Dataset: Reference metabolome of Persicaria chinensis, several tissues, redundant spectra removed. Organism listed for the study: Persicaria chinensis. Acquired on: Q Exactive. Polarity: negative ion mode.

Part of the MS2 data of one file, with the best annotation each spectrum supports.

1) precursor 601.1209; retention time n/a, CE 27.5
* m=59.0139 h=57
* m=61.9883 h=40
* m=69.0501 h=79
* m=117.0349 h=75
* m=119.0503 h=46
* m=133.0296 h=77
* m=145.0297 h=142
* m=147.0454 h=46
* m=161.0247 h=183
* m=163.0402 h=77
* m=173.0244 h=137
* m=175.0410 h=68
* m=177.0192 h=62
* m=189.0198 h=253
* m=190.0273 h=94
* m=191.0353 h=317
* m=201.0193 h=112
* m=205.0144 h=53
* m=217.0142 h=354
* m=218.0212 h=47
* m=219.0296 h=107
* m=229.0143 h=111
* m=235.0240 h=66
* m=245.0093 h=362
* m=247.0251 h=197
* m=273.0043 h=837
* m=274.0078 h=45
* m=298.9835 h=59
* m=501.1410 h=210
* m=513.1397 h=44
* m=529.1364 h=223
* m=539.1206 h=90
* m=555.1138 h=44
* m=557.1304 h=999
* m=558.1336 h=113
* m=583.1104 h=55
The ion is C28H25O15-. Estimated probability 0.96.
Peak assignments: 583.1104 C28H23O14- (loss of H2O); 557.1304 C27H25O13- (loss of CO2); 555.1138 C27H23O13- (loss of CH2O2); 539.1206 C27H23O12- (loss of CH2O3); 529.1364 C26H25O12- (loss of C2O3); 513.1397 C26H25O11- (loss of C2O4); 501.1410 C25H25O11- (loss of C3O4); 247.0251 C12H7O6-; 219.0296 C11H7O5-; 191.0353 C10H7O4-; 177.0192 C9H5O4-; 175.0410 C10H7O3-; 163.0402 C9H7O3-; 161.0247 C9H5O3-; 147.0454 C9H7O2-; 145.0297 C9H5O2-; 133.0296 C8H5O2-; 119.0503 C8H7O-; 117.0349 C8H5O-; 59.0139 C2H3O2-

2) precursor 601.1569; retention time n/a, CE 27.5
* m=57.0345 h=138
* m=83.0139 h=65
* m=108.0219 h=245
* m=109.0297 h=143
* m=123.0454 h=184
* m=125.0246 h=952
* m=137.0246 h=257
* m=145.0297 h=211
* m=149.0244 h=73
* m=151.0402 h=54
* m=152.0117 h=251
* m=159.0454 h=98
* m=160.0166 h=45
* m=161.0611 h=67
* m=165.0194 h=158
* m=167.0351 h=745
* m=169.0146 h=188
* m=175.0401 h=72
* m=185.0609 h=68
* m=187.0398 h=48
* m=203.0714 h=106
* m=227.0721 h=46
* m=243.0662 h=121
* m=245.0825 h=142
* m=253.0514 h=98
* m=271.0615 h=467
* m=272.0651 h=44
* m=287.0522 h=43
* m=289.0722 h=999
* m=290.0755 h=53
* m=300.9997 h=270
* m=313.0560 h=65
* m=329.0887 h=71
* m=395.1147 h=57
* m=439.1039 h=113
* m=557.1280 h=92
Likely formula C29H30O14 ([M-H]-, ion C29H29O14-). Estimated probability 0.87.
Structure candidates, most likely first: COc1cc(C(=O)OC2C(O)C(CO)OC(OC3Cc4c(O)cc(O)cc4OC3c3ccc(O)c(O)c3)C2O)ccc1O as [M-H]-: 0.34; COc1cc(C(=O)OC2C(OC3Cc4c(O)cc(O)cc4OC3c3ccc(O)c(O)c3)OC(CO)C(O)C2O)ccc1O as [M-H]-: 0.20; epicatechin 5-O-glucopyranoside-3-benzoate, O=C(OC1Cc2c(OC3OC(CO)C(O)C(O)C3O)cc(O)cc2OC1c1ccc(O)c(O)c1)c1ccccc1 as [M+HCOO]-: 0.09; not listed: 0.37
Peak assignments: 439.1039 C23H19O9- (loss of C6H10O5); 395.1147 C22H19O7-; 329.0887 C14H17O9-; 313.0560 C13H13O9-; 289.0722 C15H13O6-; 271.0615 C15H11O5-; 253.0514 C15H9O4-; 245.0825 C14H13O4-; 243.0662 C14H11O4-; 227.0721 C14H11O3-; 203.0714 C12H11O3-; 187.0398 C11H7O3-; 185.0609 C12H9O2-; 175.0401 C10H7O3-; 169.0146 C7H5O5-; 167.0351 C8H7O4-; 165.0194 C8H5O4-; 161.0611 C10H9O2-; 159.0454 C10H7O2-; 152.0117 C7H4O4-•; 151.0402 C8H7O3-; 149.0244 C8H5O3-; 145.0297 C9H5O2-; 137.0246 C7H5O3-; 125.0246 C6H5O3-; 123.0454 C7H7O2-; 109.0297 C6H5O2-; 108.0219 C6H4O2-•; 83.0139 C4H3O2-; 57.0345 C3H5O-

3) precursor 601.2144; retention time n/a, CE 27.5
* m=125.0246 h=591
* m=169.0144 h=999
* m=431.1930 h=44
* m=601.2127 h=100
Best ion formula, uncertain: C27H37O15-. Estimated probability 0.86.
Peak assignments: 601.2127 C27H37O15- precursor; 431.1930 C20H31O10- (loss of C7H6O5); 169.0144 C7H5O5-; 125.0246 C6H5O3-

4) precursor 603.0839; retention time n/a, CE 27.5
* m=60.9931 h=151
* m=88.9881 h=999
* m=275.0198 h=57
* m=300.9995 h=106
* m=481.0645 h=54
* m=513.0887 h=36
Formula only (level 4): C23H24O19, [M-H]-.
Peak assignments: 481.0645 C20H17O14- (loss of C3H6O5); 275.0198 C13H7O7-; 88.9881 C2HO4-; 60.9931 CHO3-

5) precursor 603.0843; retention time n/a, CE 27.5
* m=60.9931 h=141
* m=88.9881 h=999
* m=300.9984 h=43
Not annotated.

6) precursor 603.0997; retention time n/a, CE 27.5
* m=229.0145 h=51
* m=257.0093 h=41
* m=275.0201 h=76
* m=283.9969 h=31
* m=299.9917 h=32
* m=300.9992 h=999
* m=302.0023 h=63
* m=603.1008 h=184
Likely formula C27H24O16 ([M-H]-, ion C27H23O16-). Likely class: Tannins. Estimated probability 0.99.
Peak assignments: 603.1008 C27H23O16- precursor; 275.0201 C13H7O7-

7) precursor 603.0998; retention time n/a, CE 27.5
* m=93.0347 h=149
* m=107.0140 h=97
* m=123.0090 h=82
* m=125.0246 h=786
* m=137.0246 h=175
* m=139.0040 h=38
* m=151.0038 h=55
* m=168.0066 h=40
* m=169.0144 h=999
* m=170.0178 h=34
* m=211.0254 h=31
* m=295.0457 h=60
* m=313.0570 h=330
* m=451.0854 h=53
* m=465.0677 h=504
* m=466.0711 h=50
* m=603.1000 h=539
Likely formula C27H24O16 ([M-H]-, ion C27H23O16-). Likely class: Benzene and substituted derivatives. Estimated probability 0.97.
Structure candidates for C27H24O16 [M-H]-, most likely first: O=C(OCC1OC(OC(=O)c2cc(O)c(O)c(O)c2)C(OC(=O)c2cc(O)c(O)c(O)c2)C(O)C1O)c1ccc(O)cc1 (in silico): 0.08; O=C(OCC1OC(OC(=O)c2cc(O)c(O)c(O)c2)C(OC(=O)c2ccc(O)cc2)C(O)C1O)c1cc(O)c(O)c(O)c1 (in silico): 0.06; not listed: 0.86
Peak assignments: 603.1000 C27H23O16- precursor; 465.0677 C20H17O13- (loss of C7H6O3); 313.0570 C13H13O9-; 295.0457 C13H11O8-; 169.0144 C7H5O5-; 137.0246 C7H5O3-; 125.0246 C6H5O3-; 93.0347 C6H5O-

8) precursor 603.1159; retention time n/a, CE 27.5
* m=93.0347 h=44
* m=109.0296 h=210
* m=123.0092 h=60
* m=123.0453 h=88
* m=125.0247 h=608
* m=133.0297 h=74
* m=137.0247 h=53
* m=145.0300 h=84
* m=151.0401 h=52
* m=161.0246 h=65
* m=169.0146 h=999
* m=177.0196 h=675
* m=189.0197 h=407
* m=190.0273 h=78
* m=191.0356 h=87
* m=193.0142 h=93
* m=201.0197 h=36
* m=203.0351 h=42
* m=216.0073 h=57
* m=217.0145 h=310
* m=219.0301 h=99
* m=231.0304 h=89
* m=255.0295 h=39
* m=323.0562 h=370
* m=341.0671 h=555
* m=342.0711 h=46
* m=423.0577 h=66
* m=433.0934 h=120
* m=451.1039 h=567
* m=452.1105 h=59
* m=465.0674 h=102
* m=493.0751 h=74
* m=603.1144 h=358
Likely formula C31H24O13 ([M-H]-, ion C31H23O13-). Estimated probability 1.00.
Peak assignments: 603.1144 C31H23O13- precursor; 465.0674 C20H17O13- (loss of C11H6); 451.1039 C24H19O9- (loss of C7H4O4); 433.0934 C24H17O8- (loss of C7H6O5); 423.0577 C18H15O12- (loss of C13H8O); 341.0671 C18H13O7-; 323.0562 C18H11O6-; 231.0304 C12H7O5-; 219.0301 C11H7O5-; 203.0351 C11H7O4-; 193.0142 C9H5O5-; 191.0356 C10H7O4-; 177.0196 C9H5O4-; 169.0146 C7H5O5-; 161.0246 C9H5O3-; 151.0401 C8H7O3-; 145.0300 C9H5O2-; 137.0247 C7H5O3-; 133.0297 C8H5O2-; 125.0247 C6H5O3-; 123.0453 C7H7O2-; 109.0296 C6H5O2-; 93.0347 C6H5O-

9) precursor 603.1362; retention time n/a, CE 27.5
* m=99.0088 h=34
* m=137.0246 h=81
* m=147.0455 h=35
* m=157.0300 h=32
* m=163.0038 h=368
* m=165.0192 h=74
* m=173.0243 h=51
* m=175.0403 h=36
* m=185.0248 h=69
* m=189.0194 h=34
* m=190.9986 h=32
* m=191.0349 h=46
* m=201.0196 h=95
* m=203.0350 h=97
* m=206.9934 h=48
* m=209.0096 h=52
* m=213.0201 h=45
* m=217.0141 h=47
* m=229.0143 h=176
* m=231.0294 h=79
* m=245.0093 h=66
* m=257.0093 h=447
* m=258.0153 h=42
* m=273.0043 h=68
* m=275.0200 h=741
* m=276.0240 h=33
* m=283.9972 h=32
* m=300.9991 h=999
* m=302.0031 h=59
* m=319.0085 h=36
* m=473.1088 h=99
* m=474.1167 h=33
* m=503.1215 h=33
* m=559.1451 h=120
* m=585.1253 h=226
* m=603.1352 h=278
Best ion formula, uncertain: C28H27O15-. Estimated probability 0.86.
Peak assignments: 603.1352 C28H27O15- precursor; 585.1253 C28H25O14- (loss of H2O); 559.1451 C27H27O13- (loss of CO2); 473.1088 C23H21O11- (loss of C5H6O4); 275.0200 C13H7O7-; 231.0294 C12H7O5-; 209.0096 C9H5O6-; 203.0350 C11H7O4-; 191.0349 C10H7O4-; 165.0192 C8H5O4-; 137.0246 C7H5O3-

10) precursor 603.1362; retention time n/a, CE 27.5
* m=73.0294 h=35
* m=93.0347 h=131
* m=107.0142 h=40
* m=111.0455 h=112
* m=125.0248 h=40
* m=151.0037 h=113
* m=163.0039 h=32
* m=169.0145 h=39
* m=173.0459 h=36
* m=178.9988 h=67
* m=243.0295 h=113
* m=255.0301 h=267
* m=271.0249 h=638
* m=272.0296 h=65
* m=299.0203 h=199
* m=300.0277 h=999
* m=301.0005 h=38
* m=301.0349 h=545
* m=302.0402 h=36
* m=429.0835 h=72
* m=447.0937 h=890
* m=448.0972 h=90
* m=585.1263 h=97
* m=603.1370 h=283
Likely formula C28H28O15 ([M-H]-, ion C28H27O15-). Estimated probability 0.99.
Peak assignments: 603.1370 C28H27O15- precursor; 585.1263 C28H25O14- (loss of H2O); 447.0937 C21H19O11- (loss of C7H8O4); 429.0835 C21H17O10- (loss of C7H10O5); 301.0349 C15H9O7-; 300.0277 C15H8O7-•; 243.0295 C13H7O5-; 125.0248 C6H5O3-; 111.0455 C6H7O2-; 93.0347 C6H5O-

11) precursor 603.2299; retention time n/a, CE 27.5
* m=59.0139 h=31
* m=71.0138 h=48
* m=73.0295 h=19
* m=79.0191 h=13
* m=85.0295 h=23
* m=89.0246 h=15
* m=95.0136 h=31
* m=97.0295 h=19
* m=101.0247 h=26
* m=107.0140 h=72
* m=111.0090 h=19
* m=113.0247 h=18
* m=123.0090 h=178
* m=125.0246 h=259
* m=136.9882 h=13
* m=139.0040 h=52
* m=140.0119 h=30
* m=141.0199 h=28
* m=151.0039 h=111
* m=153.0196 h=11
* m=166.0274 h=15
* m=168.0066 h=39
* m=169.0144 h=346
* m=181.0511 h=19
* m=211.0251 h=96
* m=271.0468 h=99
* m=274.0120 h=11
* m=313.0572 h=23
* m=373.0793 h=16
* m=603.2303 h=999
The ion is C27H39O15-. Estimated probability 0.99.
Peak assignments: 603.2303 C27H39O15- precursor; 373.0793 C15H17O11-; 313.0572 C13H13O9-; 271.0468 C11H11O8-; 211.0251 C9H7O6-; 181.0511 C9H9O4-; 169.0144 C7H5O5-; 168.0066 C7H4O5-•; 141.0199 C6H5O4-; 125.0246 C6H5O3-; 113.0247 C5H5O3-; 111.0090 C5H3O3-; 101.0247 C4H5O3-; 97.0295 C5H5O2-; 95.0136 C5H3O2-; 89.0246 C3H5O3-; 85.0295 C4H5O2-; 73.0295 C3H5O2-; 71.0138 C3H3O2-; 59.0139 C2H3O2-

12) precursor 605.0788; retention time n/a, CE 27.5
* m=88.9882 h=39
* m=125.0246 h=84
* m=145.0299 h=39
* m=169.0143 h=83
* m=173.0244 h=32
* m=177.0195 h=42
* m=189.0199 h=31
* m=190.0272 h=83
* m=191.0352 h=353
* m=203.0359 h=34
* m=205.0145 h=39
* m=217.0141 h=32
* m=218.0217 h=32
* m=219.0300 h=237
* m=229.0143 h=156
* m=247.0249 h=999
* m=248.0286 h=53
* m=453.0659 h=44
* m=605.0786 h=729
Likely formula C26H22O17 ([M-H]-, ion C26H21O17-). Estimated probability 0.95.
Peak assignments: 605.0786 C26H21O17- precursor; 247.0249 C12H7O6-; 219.0300 C11H7O5-; 191.0352 C10H7O4-; 177.0195 C9H5O4-; 169.0143 C7H5O5-; 125.0246 C6H5O3-

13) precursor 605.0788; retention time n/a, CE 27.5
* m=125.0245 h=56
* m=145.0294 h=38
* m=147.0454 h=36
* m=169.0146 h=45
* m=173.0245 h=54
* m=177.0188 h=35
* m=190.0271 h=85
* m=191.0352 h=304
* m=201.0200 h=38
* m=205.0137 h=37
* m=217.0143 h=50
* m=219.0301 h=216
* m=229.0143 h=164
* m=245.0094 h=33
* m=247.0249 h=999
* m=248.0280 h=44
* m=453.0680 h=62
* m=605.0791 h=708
Likely formula C26H22O17 ([M-H]-, ion C26H21O17-). Estimated probability 0.96.
Peak assignments: 605.0791 C26H21O17- precursor; 453.0680 C19H17O13- (loss of C7H4O4); 247.0249 C12H7O6-; 219.0301 C11H7O5-; 191.0352 C10H7O4-; 169.0146 C7H5O5-; 125.0245 C6H5O3-

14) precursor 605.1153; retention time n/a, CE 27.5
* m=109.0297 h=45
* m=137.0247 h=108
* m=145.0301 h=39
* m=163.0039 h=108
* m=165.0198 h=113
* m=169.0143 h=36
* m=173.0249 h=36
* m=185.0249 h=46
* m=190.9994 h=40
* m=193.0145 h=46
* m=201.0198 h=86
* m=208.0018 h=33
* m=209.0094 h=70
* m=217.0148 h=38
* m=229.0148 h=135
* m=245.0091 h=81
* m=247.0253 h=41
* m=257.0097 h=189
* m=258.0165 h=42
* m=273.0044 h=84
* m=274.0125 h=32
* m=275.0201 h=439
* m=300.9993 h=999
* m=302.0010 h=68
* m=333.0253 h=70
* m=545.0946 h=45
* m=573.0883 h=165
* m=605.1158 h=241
Likely formula C27H26O16 ([M-H]-, ion C27H25O16-). Estimated probability 0.92.
Peak assignments: 605.1158 C27H25O16- precursor; 573.0883 C26H21O15- (loss of CH4O); 545.0946 C25H21O14- (loss of C2H4O2); 333.0253 C15H9O9-; 275.0201 C13H7O7-; 247.0253 C12H7O6-; 209.0094 C9H5O6-; 193.0145 C9H5O5-; 165.0198 C8H5O4-; 137.0247 C7H5O3-; 109.0297 C6H5O2-

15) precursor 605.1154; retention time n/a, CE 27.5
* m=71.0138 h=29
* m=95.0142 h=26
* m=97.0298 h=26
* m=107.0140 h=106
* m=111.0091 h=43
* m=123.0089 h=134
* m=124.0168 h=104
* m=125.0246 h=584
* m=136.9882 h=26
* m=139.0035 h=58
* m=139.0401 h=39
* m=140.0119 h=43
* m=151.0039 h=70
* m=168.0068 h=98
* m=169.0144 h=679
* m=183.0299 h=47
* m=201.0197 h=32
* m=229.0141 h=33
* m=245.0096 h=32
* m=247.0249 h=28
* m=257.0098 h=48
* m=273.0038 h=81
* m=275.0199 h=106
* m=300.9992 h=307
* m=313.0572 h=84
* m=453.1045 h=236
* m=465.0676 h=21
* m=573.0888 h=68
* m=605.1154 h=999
Likely formula C27H26O16 ([M-H]-, ion C27H25O16-). Estimated probability 0.97.
Peak assignments: 605.1154 C27H25O16- precursor; 573.0888 C26H21O15- (loss of CH4O); 453.1045 C20H21O12- (loss of C7H4O4); 313.0572 C13H13O9-; 275.0199 C13H7O7-; 247.0249 C12H7O6-; 183.0299 C8H7O5-; 169.0144 C7H5O5-; 168.0068 C7H4O5-•; 139.0401 C7H7O3-; 125.0246 C6H5O3-; 124.0168 C6H4O3-•; 111.0091 C5H3O3-; 71.0138 C3H3O2-

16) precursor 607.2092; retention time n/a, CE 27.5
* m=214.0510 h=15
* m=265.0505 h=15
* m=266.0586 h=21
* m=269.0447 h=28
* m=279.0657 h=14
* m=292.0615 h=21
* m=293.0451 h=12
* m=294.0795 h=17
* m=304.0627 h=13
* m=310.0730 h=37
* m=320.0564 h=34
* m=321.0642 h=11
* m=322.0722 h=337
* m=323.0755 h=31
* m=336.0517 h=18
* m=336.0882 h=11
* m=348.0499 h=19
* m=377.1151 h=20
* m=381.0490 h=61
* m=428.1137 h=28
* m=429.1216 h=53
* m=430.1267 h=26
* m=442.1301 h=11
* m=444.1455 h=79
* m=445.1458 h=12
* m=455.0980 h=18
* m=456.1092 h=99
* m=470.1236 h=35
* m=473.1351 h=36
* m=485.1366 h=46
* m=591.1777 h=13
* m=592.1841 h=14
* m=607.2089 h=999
Likely formula C35H32N2O8 ([M-H]-, ion C35H31N2O8-). Likely class: Arylnaphthalene lignans. Estimated probability 0.97.
Peak assignments: 607.2089 C35H31N2O8- precursor; 485.1366 C27H21N2O7- (loss of C8H10O); 473.1351 C26H21N2O7- (loss of C9H10O); 456.1092 C26H18NO7- (loss of C9H13NO); 444.1455 C26H22NO6- (loss of C9H9NO2); 429.1216 C25H19NO6-•; 428.1137 C25H18NO6- (loss of C10H13NO2); 381.0490 C19H11NO8-•; 377.1151 C21H17N2O5-; 336.0517 C18H10NO6-; 322.0722 C18H12NO5-; 320.0564 C18H10NO5-; 310.0730 C17H12NO5-; 292.0615 C17H10NO4-; 279.0657 C17H11O4-; 265.0505 C16H9O4-; 214.0510 C12H8NO3-

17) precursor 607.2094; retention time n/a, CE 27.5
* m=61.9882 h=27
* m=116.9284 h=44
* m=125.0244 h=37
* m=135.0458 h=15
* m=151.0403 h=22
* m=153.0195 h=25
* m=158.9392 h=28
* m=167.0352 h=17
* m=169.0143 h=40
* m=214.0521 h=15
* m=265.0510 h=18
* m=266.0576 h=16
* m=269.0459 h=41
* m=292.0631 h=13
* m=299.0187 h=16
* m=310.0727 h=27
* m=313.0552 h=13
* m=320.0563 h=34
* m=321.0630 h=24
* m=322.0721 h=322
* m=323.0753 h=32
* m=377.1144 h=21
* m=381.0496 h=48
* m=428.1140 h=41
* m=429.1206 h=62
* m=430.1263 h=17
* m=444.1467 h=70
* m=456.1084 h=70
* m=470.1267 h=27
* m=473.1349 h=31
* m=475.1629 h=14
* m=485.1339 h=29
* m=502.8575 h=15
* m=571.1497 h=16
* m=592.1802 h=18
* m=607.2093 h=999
Likely formula C35H32N2O8 ([M-H]-, ion C35H31N2O8-). Likely class: Arylnaphthalene lignans. Estimated probability 0.96.
Peak assignments: 607.2093 C35H31N2O8- precursor; 473.1349 C26H21N2O7- (loss of C9H10O); 470.1267 C27H20NO7- (loss of C8H11NO); 456.1084 C26H18NO7- (loss of C9H13NO); 444.1467 C26H22NO6- (loss of C9H9NO2); 428.1140 C25H18NO6- (loss of C10H13NO2); 381.0496 C19H11NO8-•; 377.1144 C21H17N2O5-; 322.0721 C18H12NO5-; 321.0630 C15H13O8-; 320.0563 C18H10NO5-; 310.0727 C17H12NO5-; 269.0459 C15H9O5-; 265.0510 C16H9O4-; 214.0521 C12H8NO3-; 169.0143 C7H5O5-; 167.0352 C8H7O4-; 153.0195 C7H5O4-; 151.0403 C8H7O3-; 135.0458 C8H7O2-; 125.0244 C6H5O3-

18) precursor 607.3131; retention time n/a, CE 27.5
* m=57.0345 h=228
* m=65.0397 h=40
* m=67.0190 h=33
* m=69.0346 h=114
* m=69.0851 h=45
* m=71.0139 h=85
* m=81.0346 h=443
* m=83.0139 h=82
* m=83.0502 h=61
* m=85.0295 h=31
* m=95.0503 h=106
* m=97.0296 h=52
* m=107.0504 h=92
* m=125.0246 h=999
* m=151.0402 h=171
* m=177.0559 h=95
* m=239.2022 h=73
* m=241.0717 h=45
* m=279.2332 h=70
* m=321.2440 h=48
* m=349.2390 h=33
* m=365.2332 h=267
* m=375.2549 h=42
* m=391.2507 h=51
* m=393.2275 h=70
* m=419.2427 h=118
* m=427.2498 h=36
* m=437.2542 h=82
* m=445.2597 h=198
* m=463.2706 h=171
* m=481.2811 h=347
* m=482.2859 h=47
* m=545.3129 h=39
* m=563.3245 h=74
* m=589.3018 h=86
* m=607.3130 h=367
The ion is C32H47O11-. Estimated probability 0.99.
Peak assignments: 607.3130 C32H47O11- precursor; 589.3018 C32H45O10- (loss of H2O); 563.3245 C31H47O9- (loss of CO2); 481.2811 C26H41O8- (loss of C6H6O3); 463.2706 C26H39O7- (loss of C6H8O4); 445.2597 C26H37O6- (loss of C6H10O5); 437.2542 C24H37O7- (loss of C8H10O4); 391.2507 C23H35O5-; 375.2549 C23H35O4-; 365.2332 C21H33O5-; 321.2440 C20H33O3-; 279.2332 C18H31O2-; 241.0717 C11H13O6-; 239.2022 C15H27O2-; 177.0559 C10H9O3-; 151.0402 C8H7O3-; 125.0246 C6H5O3-; 107.0504 C7H7O-; 97.0296 C5H5O2-; 95.0503 C6H7O-; 83.0502 C5H7O-; 83.0139 C4H3O2-; 81.0346 C5H5O-; 71.0139 C3H3O2-; 69.0346 C4H5O-; 65.0397 C5H5-; 57.0345 C3H5O-
